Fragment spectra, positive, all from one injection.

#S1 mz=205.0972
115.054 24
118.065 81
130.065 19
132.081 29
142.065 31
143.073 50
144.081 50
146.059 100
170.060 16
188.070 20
Level 2: Tryptophan | C11H12N2O2 | [M+H]+ | NC(Cc1c[nH]c2ccccc12)C(=O)O. Retention time: 59 s.
Peak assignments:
- m/z 115.054 C9H7+
- m/z 118.065 C8H8N+ from *c1c[nH]c2ccccc12
- m/z 130.065 C9H8N+ indolylmethyl (quinolinium)
- m/z 132.081 C9H10N+ from *Cc1c[nH]c2ccccc12
- m/z 142.065 C10H8N+
- m/z 144.081 C10H10N+
- m/z 146.059 C9H8NO+
- m/z 170.060 C11H8NO+
- m/z 188.070 C11H10NO2+

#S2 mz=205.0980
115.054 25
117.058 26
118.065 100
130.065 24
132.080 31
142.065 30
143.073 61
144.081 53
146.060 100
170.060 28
[M+H]+ of Tryptophan (C11H12N2O2); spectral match. NC(Cc1c[nH]c2ccccc12)C(=O)O. Retention time: 62 s.
Peak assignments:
- m/z 115.054 C9H7+
- m/z 118.065 C8H8N+ from *c1c[nH]c2ccccc12
- m/z 130.065 C9H8N+ indolylmethyl (quinolinium)
- m/z 132.080 C9H10N+ from *Cc1c[nH]c2ccccc12
- m/z 142.065 C10H8N+
- m/z 144.081 C10H10N+
- m/z 146.060 C9H8NO+
- m/z 170.060 C11H8NO+

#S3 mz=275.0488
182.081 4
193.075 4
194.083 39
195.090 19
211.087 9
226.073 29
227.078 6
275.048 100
Putatively Ensulizole (C13H10N2O3S, [M+H]+): O=S(=O)(O)c1ccc2[nH]c(-c3ccccc3)nc2c1 Stereochemistry is not determined. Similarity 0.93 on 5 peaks. Retention time: 104 s.
Peak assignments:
- m/z 193.075 C13H9N2+ from *c1ccc2[nH]c(-c3ccccc3)nc2c1
- m/z 195.090 C13H11N2+ from *c1ccc2[nH]c(-c3ccccc3)nc2c1
- m/z 211.087 C13H11N2O+
- m/z 275.048 precursor

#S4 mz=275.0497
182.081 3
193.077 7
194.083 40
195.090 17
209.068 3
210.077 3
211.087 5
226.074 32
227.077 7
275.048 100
[M+H]+, C13H10N2O3S, O=S(=O)(O)c1ccc2[nH]c(-c3ccccc3)nc2c1, Ensulizole [level 2]. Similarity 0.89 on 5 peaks. Retention time: 105 s.
Peak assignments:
- m/z 193.077 C13H9N2+ from *c1ccc2[nH]c(-c3ccccc3)nc2c1
- m/z 195.090 C13H11N2+ from *c1ccc2[nH]c(-c3ccccc3)nc2c1
- m/z 211.087 C13H11N2O+
- m/z 275.048 precursor

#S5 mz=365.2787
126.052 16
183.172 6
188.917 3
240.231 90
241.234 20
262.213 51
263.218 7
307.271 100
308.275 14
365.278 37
[M+Na]+ of C19H38N2O3: Lauramidopropyl betaine, CCCCCCCCCCCC(=O)NCCC[N+](C)(C)CC(=O)[O-], or an isomer much like it. Class: Carboxylic acids and derivatives. Confidence 0.97. Retention time: 353 s.
Peak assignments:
- m/z 126.052 C4H9NNaO2+
- m/z 240.231 C15H30NO+
- m/z 365.278 precursor
Chance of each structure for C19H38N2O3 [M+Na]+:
- 0.97 Lauramidopropyl betaine, CCCCCCCCCCCC(=O)NCCC[N+](C)(C)CC(=O)[O-]
- 0.03 none of these

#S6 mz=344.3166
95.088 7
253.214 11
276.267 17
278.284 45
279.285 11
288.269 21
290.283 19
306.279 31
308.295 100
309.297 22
Ion C20H42NO3+, likely [M+H]+ of C20H41NO3; structure open. Confidence 0.97. Retention time: 421 s.
Peak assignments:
- m/z 276.267 C19H34N+
- m/z 278.284 C19H36N+
- m/z 290.283 C20H36N+
- m/z 308.295 C20H38NO+

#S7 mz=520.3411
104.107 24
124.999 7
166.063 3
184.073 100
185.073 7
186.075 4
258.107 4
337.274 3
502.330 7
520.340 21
Level 3: LPC 18:2 | C26H50NO7P | [M+H]+. The chain is known only by its carbons and double bonds. Retention time: 436 s.
Peak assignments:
- m/z 104.107 C5H14NO+
- m/z 124.999 C2H6O4P+
- m/z 184.073 C5H15NO4P+
- m/z 502.330 C26H49NO6P+
- m/z 520.340 precursor

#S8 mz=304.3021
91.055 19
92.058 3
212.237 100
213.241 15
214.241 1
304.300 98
[M]+ of C21H38N: Benzododecinium, CCCCCCCCCCCC[N+](C)(C)Cc1ccccc1, or an isomer much like it. Confidence 0.97. Retention time: 448 s.
Peak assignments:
- m/z 91.055 C7H7+
- m/z 212.237 C14H30N+
- m/z 304.300 precursor
Chance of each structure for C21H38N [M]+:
- 0.97 Benzododecinium, CCCCCCCCCCCC[N+](C)(C)Cc1ccccc1
- 0.03 none of these

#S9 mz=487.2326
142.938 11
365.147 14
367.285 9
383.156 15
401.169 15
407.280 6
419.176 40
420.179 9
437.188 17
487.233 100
No annotation. Retention time: 453 s.

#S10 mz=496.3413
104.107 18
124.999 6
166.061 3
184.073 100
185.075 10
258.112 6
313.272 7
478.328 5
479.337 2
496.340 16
[M+H]+ of LPC 16:0, C24H50NO7P (rule-based lipid annotation). Retention time: 454 s.
Peak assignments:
- m/z 104.107 C5H14NO+
- m/z 124.999 C2H6O4P+
- m/z 184.073 C5H15NO4P+
- m/z 313.272 C19H37O3+
- m/z 478.328 C24H49NO6P+
- m/z 496.340 precursor

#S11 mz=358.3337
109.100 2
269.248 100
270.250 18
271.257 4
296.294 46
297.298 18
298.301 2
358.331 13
Composition C21H44NO3+; not identified further. Class: Fatty Acyls. Confidence 0.99. Retention time: 459 s.
Peak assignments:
- m/z 269.248 C17H33O2+
- m/z 296.294 C19H38NO+
- m/z 358.331 precursor

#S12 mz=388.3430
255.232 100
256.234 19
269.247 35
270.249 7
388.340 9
Composition C22H46NO4+; not identified further. Confidence 0.91. Retention time: 459 s.
Peak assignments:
- m/z 255.232 C16H31O2+
- m/z 269.247 C17H33O2+
- m/z 388.340 precursor

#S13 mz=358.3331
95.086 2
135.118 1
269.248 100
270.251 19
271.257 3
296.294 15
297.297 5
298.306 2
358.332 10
Composition C21H44NO3+; not identified further. Confidence 0.99. Retention time: 460 s.
Peak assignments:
- m/z 269.248 C17H33O2+
- m/z 296.294 C19H38NO+
- m/z 358.332 precursor

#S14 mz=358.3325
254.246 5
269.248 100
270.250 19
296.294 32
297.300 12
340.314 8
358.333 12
Composition C21H44NO3+; not identified further. Confidence 0.99. Retention time: 462 s.
Peak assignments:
- m/z 254.246 C16H32NO+
- m/z 269.248 C17H33O2+
- m/z 296.294 C19H38NO+
- m/z 358.333 precursor

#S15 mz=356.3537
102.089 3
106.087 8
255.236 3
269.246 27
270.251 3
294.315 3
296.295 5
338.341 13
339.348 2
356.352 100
Ion formula probably C22H46NO2+. Confidence 0.82. Retention time: 470 s.
Peak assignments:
- m/z 106.087 C4H12NO2+
- m/z 269.246 C17H33O2+
- m/z 294.315 C20H40N+
- m/z 296.295 C19H38NO+
- m/z 338.341 C22H44NO+
- m/z 356.352 precursor
Chance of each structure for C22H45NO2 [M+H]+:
- 0.11 n-oleyldiethanolamine, CCCCCCCCC=CCCCCCCCCN(CCO)CCO
- 0.07 6-(hexadecylamino)hexanoic acid, CCCCCCCCCCCCCCCCNCCCCCC(=O)O
- 0.04 N-butyl-12-hydroxyoctadecanamide, CCCCCCC(O)CCCCCCCCCCC(=O)NCCCC
- 0.78 none of these

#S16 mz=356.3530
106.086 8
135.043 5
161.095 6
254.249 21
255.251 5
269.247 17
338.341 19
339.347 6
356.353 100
Ion formula probably C22H46NO2+. Confidence 0.83. Retention time: 473 s.
Peak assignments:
- m/z 106.086 C4H12NO2+
- m/z 254.249 C16H32NO+
- m/z 269.247 C17H33O2+
- m/z 338.341 C22H44NO+
- m/z 356.353 precursor
Chance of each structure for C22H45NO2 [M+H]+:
- 0.26 16-(hexylamino)hexadecanoic acid, CCCCCCNCCCCCCCCCCCCCCCC(=O)O
- 0.09 n-oleyldiethanolamine, CCCCCCCCC=CCCCCCCCCN(CCO)CCO
- 0.05 6-(hexadecylamino)hexanoic acid, CCCCCCCCCCCCCCCCNCCCCCC(=O)O
- 0.60 none of these

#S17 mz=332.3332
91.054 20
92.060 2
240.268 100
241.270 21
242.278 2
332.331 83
[M]+ of C23H42N: Benzyl-dimethyl-tetradecylammonium, CCCCCCCCCCCCCC[N+](C)(C)Cc1ccccc1, or an isomer much like it. Confidence 0.97. Retention time: 490 s.
Peak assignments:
- m/z 91.054 C7H7+
- m/z 240.268 C16H34N+
- m/z 332.331 precursor
Chance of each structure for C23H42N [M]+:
- 0.97 Benzyl-dimethyl-tetradecylammonium, CCCCCCCCCCCCCC[N+](C)(C)Cc1ccccc1
- 0.03 none of these

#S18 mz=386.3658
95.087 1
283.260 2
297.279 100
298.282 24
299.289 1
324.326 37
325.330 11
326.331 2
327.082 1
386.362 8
Composition C23H48NO3+; not identified further. Confidence 0.91. Retention time: 505 s.
Peak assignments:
- m/z 297.279 C19H37O2+
- m/z 324.326 C21H42NO+
- m/z 386.362 precursor

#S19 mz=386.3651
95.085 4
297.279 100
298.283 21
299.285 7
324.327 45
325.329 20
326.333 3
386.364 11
Composition C23H48NO3+; not identified further. Class: Fatty Acyls. Confidence 0.91. Retention time: 507 s.
Peak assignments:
- m/z 95.085 C7H11+
- m/z 297.279 C19H37O2+
- m/z 324.327 C21H42NO+
- m/z 386.364 precursor

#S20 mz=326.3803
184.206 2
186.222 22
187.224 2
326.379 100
[M]+ of C22H48N: Didecyl-dimethylammonium, CCCCCCCCCC[N+](C)(C)CCCCCCCCCC, or an isomer much like it. Class: Organonitrogen compounds. Confidence 0.96. Retention time: 511 s.
Peak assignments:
- m/z 184.206 C12H26N+
- m/z 186.222 C12H28N+
- m/z 326.379 precursor
Chance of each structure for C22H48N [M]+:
- 0.96 Didecyl-dimethylammonium, CCCCCCCCCC[N+](C)(C)CCCCCCCCCC
- 0.04 none of these

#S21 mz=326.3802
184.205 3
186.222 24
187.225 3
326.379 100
[M]+ of C22H48N: Didecyl-dimethylammonium, CCCCCCCCCC[N+](C)(C)CCCCCCCCCC, or an isomer much like it. Confidence 0.96. Retention time: 513 s.
Peak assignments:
- m/z 184.205 C12H26N+
- m/z 186.222 C12H28N+
- m/z 326.379 precursor
Chance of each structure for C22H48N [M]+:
- 0.96 Didecyl-dimethylammonium, CCCCCCCCCC[N+](C)(C)CCCCCCCCCC
- 0.04 none of these

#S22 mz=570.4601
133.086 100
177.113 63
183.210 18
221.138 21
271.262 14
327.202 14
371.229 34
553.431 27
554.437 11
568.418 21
Ion C29H64NO9+, likely [M+NH4]+ of C29H60O9; structure open. Confidence 0.99. Retention time: 531 s.
Peak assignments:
- m/z 133.086 C6H13O3+
- m/z 183.210 C13H27+
- m/z 221.138 C10H21O5+
- m/z 271.262 C17H35O2+
- m/z 327.202 C14H31O8+
- m/z 371.229 C16H35O9+
- m/z 553.431 C29H61O9+
Chance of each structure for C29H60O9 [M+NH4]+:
- 0.28 CCCCCCCCCCCCCOCCOCCOCCOCCOCCOCCOCCOCCO
- 0.10 CC(C)CCCCCCCCCCOCCOCCOCCOCCOCCOCCOCCOCCO
- 0.62 none of these

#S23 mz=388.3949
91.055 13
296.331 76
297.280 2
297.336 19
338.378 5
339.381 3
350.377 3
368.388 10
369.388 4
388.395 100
[M]+ of C27H50N: N-Benzyldimethylstearyl ammonium, CCCCCCCCCCCCCCCCCC[N+](C)(C)Cc1ccccc1, or an isomer much like it. Confidence 0.99. Retention time: 579 s.
Peak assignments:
- m/z 91.055 C7H7+
- m/z 296.331 C20H42N+
- m/z 338.378 C23H48N+
- m/z 388.395 precursor
Chance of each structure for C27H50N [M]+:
- 0.99 N-Benzyldimethylstearyl ammonium, CCCCCCCCCCCCCCCCCC[N+](C)(C)Cc1ccccc1
- 0.01 none of these

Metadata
Source given for the study: Homo sapiens
Acquired on: maXis
Sample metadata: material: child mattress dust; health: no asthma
Study: Mattress Dust
Accession: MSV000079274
